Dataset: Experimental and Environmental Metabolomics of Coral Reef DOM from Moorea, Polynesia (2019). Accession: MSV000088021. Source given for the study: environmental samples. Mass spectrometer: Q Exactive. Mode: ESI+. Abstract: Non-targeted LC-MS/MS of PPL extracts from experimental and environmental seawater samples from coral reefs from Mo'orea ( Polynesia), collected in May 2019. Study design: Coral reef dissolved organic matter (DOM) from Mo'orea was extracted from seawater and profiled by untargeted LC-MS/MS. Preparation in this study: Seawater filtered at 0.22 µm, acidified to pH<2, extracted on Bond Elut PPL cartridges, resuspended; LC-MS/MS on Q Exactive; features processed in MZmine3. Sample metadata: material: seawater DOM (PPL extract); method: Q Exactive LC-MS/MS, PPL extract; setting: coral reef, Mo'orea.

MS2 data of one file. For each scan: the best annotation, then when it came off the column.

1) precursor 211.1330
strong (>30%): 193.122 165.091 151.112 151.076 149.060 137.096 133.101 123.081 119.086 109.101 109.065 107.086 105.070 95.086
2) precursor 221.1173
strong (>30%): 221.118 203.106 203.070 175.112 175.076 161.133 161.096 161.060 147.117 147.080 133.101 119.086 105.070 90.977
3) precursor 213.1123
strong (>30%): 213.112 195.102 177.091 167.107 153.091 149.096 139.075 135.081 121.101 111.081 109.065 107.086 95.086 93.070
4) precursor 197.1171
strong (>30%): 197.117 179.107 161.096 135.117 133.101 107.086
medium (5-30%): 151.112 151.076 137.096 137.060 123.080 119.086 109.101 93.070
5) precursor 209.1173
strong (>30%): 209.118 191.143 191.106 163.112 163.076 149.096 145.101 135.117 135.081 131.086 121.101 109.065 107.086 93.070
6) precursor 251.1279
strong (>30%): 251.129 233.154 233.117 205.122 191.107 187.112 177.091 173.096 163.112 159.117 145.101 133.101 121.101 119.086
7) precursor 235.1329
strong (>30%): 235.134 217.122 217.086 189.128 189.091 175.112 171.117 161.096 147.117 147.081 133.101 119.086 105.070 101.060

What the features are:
1 (211.1330): Ion C12H19O3+, likely [M+H]+ of C12H18O3; structure open. Observed at 14.26 min.
Peak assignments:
- 193.122 C12H17O2+
- 165.091 C10H13O2+
- 151.112 C10H15O+
- 151.076 C9H11O2+
- 149.060 C9H9O2+
- 137.096 C9H13O+
- 133.101 C10H13+
- 123.081 C8H11O+
- 119.086 C9H11+
- 109.101 C8H13+
- 109.065 C7H9O+
- 107.086 C8H11+
- 105.070 C8H9+
- 95.086 C7H11+
2 (221.1173): The ion is C13H17O3+. Estimated probability 1.00. Observed at 14.87 min.
Peak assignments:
- 221.118 C13H17O3+ precursor
- 203.106 C13H15O2+
- 175.112 C12H15O+
- 175.076 C11H11O2+
- 161.096 C11H13O+
- 161.060 C10H9O2+
- 147.117 C11H15+
- 147.080 C10H11O+
- 133.101 C10H13+
- 119.086 C9H11+
- 105.070 C8H9+
3 (213.1123): The ion is C11H17O4+. Estimated probability 1.00. Observed at 14.55 min.
Peak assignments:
- 213.112 C11H17O4+ precursor
- 195.102 C11H15O3+
- 177.091 C11H13O2+
- 167.107 C10H15O2+
- 153.091 C9H13O2+
- 149.096 C10H13O+
- 139.075 C8H11O2+
- 135.081 C9H11O+
- 121.101 C9H13+
- 111.081 C7H11O+
- 109.065 C7H9O+
- 107.086 C8H11+
- 95.086 C7H11+
- 93.070 C7H9+
4 (197.1171): Putatively Loliolide (C11H16O3, [M+H]+): CC1(C)CC(O)CC2(C)OC(=O)C=C12 Regioisomers cannot be ruled out by MS2. Observed at 14.13 min.
Peak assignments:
- 197.117 C11H17O3+ precursor
- 179.107 C11H15O2+
- 161.096 C11H13O+
- 151.112 C10H15O+
- 151.076 C9H11O2+
- 137.096 C9H13O+
- 137.060 C8H9O2+
- 135.117 C10H15+
- 133.101 C10H13+
- 123.080 C8H11O+
- 119.086 C9H11+
- 109.101 C8H13+
- 107.086 C8H11+
- 93.070 C7H9+
5 (209.1173): The ion is C12H17O3+. Observed at 14.46 min.
Peak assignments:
- 209.118 C12H17O3+ precursor
- 191.106 C12H15O2+
- 163.112 C11H15O+
- 163.076 C10H11O2+
- 149.096 C10H13O+
- 145.101 C11H13+
- 135.117 C10H15+
- 135.081 C9H11O+
- 131.086 C10H11+
- 121.101 C9H13+
- 109.065 C7H9O+
- 107.086 C8H11+
- 93.070 C7H9+
6 (251.1279): Ion C14H19O4+, likely [M+H]+ of C14H18O4; structure open. Observed at 14.34 min.
Peak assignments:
- 251.129 C14H19O4+ precursor
- 233.117 C14H17O3+
- 205.122 C13H17O2+
- 191.107 C12H15O2+
- 187.112 C13H15O+
- 177.091 C11H13O2+
- 173.096 C12H13O+
- 163.112 C11H15O+
- 159.117 C12H15+
- 145.101 C11H13+
- 133.101 C10H13+
- 121.101 C9H13+
- 119.086 C9H11+
7 (235.1329): The ion is C14H19O3+. Estimated probability 1.00. Observed at 14.50 min.
Peak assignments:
- 235.134 C14H19O3+ precursor
- 217.122 C14H17O2+
- 189.128 C13H17O+
- 189.091 C12H13O2+
- 175.112 C12H15O+
- 171.117 C13H15+
- 161.096 C11H13O+
- 147.117 C11H15+
- 147.081 C10H11O+
- 133.101 C10H13+
- 119.086 C9H11+
- 105.070 C8H9+
- 101.060 C5H9O2+
